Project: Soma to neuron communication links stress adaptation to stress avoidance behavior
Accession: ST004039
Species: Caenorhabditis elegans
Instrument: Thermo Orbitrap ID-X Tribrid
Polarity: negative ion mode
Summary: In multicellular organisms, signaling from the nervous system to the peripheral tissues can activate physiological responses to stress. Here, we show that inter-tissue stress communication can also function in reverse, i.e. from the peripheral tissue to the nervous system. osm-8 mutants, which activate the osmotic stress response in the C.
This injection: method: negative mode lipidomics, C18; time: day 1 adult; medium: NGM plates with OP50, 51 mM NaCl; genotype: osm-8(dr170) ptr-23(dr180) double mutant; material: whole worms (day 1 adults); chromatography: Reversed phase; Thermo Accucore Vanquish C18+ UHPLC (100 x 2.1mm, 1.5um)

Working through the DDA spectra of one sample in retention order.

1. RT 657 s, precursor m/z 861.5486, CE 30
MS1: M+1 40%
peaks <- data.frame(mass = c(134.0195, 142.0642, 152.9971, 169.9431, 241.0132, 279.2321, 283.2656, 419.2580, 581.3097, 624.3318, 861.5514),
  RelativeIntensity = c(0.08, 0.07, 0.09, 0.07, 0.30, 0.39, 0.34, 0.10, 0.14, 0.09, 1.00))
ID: phosphatidylinositol; PI 18:0_18:2; C45H83O13P; [M-H]-.
Assigned peaks: 279.2321: C18H31O2-; 581.3097: C27H50O11P-; 861.5514: C45H82O13P- (precursor)

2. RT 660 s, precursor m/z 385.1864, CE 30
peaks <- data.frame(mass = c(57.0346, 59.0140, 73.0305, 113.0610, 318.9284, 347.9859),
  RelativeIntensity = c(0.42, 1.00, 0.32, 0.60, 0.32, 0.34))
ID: Composition C19H29O8-; not identified further. Confidence 0.93.
Assigned peaks: 57.0346: C3H5O-; 59.0140: C2H3O2-; 113.0610: C6H9O2-

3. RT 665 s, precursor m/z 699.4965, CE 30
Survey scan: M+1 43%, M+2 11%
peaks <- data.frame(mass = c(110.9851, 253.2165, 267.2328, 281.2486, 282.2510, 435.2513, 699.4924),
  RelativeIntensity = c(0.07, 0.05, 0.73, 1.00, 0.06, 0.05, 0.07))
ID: Ion C39H72O8P-, likely [M-H]- of C39H73O8P; structure open. Likely class: Glycerophospholipids. Confidence 0.99.
Assigned peaks: 110.9851: CH4O4P-; 253.2165: C16H29O2-; 267.2328: C17H31O2-; 281.2486: C18H33O2-; 435.2513: C21H40O7P-; 699.4924: C39H72O8P- (precursor)
Structure candidates for C39H73O8P [M-H]-, most likely first: CCCCCCCC=CCCCCCCCC(=O)OC(COC(=O)CCCCCCCC=CCCCCCCCC)COP(=O)(O)OC: 0.21; CCCCCCCC=CCCCCCCCC(=O)OCC(COP(=O)(O)OC)OC(=O)CCCCCCCC=CCCCCCCCC: 0.21; CCCCCCC=CCC=CCCCCCCCC(=O)OC(COC(=O)CCCCCCCCCCCCCCC)COP(=O)(O)OC: 0.05; none of these: 0.53

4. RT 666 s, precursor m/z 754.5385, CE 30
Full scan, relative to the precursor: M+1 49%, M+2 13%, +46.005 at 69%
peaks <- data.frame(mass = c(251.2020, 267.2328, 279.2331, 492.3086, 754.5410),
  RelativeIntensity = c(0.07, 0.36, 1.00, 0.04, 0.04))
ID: Best ion formula, uncertain: C42H77NO8P-. Confidence 0.72.
Assigned peaks: 251.2020: C16H27O2-; 267.2328: C17H31O2-; 279.2331: C18H31O2-; 492.3086: C24H47NO7P-; 754.5410: C42H77NO8P- (precursor)

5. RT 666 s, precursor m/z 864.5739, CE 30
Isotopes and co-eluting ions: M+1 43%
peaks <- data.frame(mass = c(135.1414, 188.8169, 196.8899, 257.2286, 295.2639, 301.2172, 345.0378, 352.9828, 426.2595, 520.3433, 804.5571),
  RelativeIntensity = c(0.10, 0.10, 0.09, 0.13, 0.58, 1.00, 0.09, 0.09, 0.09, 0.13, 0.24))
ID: Head-group and chain ions give phosphatidylcholine: PC 19:1_20:5, C47H82NO8P, [M+HCOO]-.
Assigned peaks: 295.2639: C19H35O2-; 301.2172: C20H29O2-; 345.0378: C13H14O9P-; 804.5571: C46H79NO8P- loss of C2H4O2

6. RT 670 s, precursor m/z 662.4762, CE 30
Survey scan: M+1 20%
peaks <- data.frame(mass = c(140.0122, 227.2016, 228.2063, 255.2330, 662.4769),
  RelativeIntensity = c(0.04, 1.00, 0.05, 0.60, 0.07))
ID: Fragments are those of a phosphatidylethanolamine. Mass fits PE 14:0_16:0, C35H70NO8P, as [M-H]-.
Assigned peaks: 140.0122: C2H7NO4P-; 227.2016: C14H27O2-; 255.2330: C16H31O2-; 662.4769: C35H69NO8P- (precursor)

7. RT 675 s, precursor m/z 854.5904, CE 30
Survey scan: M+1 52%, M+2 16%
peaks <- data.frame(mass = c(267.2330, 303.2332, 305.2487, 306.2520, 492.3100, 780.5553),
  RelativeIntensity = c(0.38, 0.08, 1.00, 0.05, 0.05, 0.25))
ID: Fragments are those of a phosphatidylcholine. Mass fits PC 17:1_20:3, C45H82NO8P, as [M+CH3COO]-.
Assigned peaks: 267.2330: C17H31O2-; 303.2332: C20H31O2-; 305.2487: C20H33O2-; 492.3100: C24H47NO7P-; 780.5553: C44H79NO8P- loss of C3H6O2

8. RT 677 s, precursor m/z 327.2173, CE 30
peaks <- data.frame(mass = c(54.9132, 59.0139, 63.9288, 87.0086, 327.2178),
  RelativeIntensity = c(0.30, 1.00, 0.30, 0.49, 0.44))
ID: Composition C18H31O5-; not identified further. Confidence 0.93.
Assigned peaks: 59.0139: C2H3O2-; 87.0086: C3H3O3-; 327.2178: C18H31O5- (precursor)

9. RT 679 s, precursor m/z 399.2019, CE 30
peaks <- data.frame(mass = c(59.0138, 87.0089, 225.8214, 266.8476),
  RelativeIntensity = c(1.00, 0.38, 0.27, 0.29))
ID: Composition C20H31O8-; not identified further. Confidence 0.97.
Assigned peaks: 59.0138: C2H3O2-; 87.0089: C3H3O3-

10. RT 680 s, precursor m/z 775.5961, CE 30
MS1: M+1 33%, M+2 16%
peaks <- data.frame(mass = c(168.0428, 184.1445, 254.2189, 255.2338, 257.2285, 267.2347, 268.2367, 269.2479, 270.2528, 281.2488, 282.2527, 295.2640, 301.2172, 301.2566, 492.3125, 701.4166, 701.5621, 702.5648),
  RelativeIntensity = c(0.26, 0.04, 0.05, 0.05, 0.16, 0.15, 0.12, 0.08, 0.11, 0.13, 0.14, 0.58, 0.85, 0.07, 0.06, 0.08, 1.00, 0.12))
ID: [M+CH3COO]- of SM 35:1;O2, C40H81N2O6P. Confidence 0.94.
Assigned peaks: 168.0428: C4H11NO4P-; 255.2338: C16H31O2-; 269.2479: C17H33O2-; 281.2488: C18H33O2-; 295.2640: C19H35O2-; 301.2172: C20H29O2-; 701.5621: C39H78N2O6P- loss of C3H6O2

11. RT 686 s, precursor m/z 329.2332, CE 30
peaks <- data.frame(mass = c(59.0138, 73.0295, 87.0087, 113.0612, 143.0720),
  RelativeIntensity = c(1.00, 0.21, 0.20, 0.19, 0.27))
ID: Composition C18H33O5-; not identified further. Confidence 0.94.
Assigned peaks: 59.0138: C2H3O2-; 73.0295: C3H5O2-; 87.0087: C3H3O3-; 113.0612: C6H9O2-; 143.0720: C7H11O3-

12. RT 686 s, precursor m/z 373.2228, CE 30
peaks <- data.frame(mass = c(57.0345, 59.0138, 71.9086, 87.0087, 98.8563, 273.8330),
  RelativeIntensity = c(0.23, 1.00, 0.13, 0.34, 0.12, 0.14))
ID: Composition C19H33O7-; not identified further. Confidence 0.96.
Assigned peaks: 57.0345: C3H5O-; 59.0138: C2H3O2-; 87.0087: C3H3O3-

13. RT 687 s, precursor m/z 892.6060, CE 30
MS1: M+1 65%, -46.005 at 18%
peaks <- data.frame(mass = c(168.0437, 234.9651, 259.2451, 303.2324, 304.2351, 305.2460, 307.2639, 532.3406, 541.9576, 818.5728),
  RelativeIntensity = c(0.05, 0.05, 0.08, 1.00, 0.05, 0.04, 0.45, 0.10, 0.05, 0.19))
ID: phosphatidylcholine; PC 20:2_20:4; C48H84NO8P; [M+CH3COO]-. Double-bond positions are not determined.
Assigned peaks: 168.0437: C4H11NO4P-; 234.9651: C6H4O8P-; 303.2324: C20H31O2-; 307.2639: C20H35O2-; 532.3406: C27H51NO7P-; 818.5728: C47H81NO8P- loss of C3H6O2

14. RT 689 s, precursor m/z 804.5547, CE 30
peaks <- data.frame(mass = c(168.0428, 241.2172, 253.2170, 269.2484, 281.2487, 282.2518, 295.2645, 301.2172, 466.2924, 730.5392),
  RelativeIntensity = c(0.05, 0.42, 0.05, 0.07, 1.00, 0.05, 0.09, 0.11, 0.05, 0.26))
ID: Ion C46H79NO8P-, likely [M-H]- of C46H80NO8P; structure open. Likely class: Glycerophospholipids. Confidence 0.96.
Assigned peaks: 168.0428: C4H11NO4P-; 241.2172: C15H29O2-; 253.2170: C16H29O2-; 269.2484: C17H33O2-; 281.2487: C18H33O2-; 295.2645: C19H35O2-; 301.2172: C20H29O2-

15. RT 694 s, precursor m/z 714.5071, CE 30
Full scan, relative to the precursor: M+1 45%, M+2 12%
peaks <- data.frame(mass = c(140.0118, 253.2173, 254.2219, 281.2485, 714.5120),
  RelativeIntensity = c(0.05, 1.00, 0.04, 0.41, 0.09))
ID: Fragments are those of a phosphatidylethanolamine. Mass fits PE 16:1_18:1, C39H74NO8P, as [M-H]-.
Assigned peaks: 140.0118: C2H7NO4P-; 253.2173: C16H29O2-; 281.2485: C18H33O2-; 714.5120: C39H73NO8P- (precursor)

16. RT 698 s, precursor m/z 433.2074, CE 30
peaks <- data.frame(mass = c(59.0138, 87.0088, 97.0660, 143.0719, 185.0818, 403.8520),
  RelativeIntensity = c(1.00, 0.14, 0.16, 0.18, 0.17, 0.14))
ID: Composition C20H33O10-; not identified further. Confidence 0.97.
Assigned peaks: 59.0138: C2H3O2-; 87.0088: C3H3O3-; 97.0660: C6H9O-; 143.0719: C7H11O3-; 185.0818: C9H13O4-

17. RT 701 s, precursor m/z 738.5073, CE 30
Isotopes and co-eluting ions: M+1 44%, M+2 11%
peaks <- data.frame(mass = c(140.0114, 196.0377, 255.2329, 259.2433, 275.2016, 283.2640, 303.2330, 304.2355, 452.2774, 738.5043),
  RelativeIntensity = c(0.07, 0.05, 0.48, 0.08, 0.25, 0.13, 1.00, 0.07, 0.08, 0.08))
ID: phosphatidylethanolamine; PE 16:0_20:4; C41H74NO8P; [M-H]-.
Assigned peaks: 140.0114: C2H7NO4P-; 196.0377: C5H11NO5P-; 255.2329: C16H31O2-; 259.2433: C19H31-; 275.2016: C18H27O2-; 283.2640: C18H35O2-; 303.2330: C20H31O2-; 452.2774: C21H43NO7P-; 738.5043: C41H73NO8P- (precursor)

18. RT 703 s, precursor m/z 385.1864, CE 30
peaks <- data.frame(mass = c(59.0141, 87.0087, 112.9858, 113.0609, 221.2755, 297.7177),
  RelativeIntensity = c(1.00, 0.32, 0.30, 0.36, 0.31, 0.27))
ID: Composition C19H29O8-; not identified further. Confidence 0.95.
Assigned peaks: 59.0141: C2H3O2-; 87.0087: C3H3O3-; 113.0609: C6H9O2-

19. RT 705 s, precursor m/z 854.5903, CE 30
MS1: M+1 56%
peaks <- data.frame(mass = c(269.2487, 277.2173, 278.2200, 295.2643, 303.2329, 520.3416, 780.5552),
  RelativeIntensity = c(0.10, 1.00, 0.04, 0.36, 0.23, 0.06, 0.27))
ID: PC 18:3_19:1, C45H82NO8P, [M+CH3COO]-; phosphatidylcholine by its class-specific fragments.
Assigned peaks: 269.2487: C17H33O2-; 277.2173: C18H29O2-; 295.2643: C19H35O2-; 303.2329: C20H31O2-; 520.3416: C26H51NO7P-; 780.5552: C44H79NO8P- loss of C3H6O2

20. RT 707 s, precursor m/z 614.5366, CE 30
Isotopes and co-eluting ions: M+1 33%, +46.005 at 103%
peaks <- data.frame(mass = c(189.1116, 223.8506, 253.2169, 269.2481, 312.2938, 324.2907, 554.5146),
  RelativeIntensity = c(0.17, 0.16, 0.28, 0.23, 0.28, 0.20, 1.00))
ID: [M+CH3COO]- of Cer 34:0;O3, C34H69NO4. Confidence 0.96.
Assigned peaks: 253.2169: C16H29O2-; 269.2481: C17H33O2-; 324.2907: C20H38NO2-; 554.5146: C34H68NO4- loss of C2H4O2
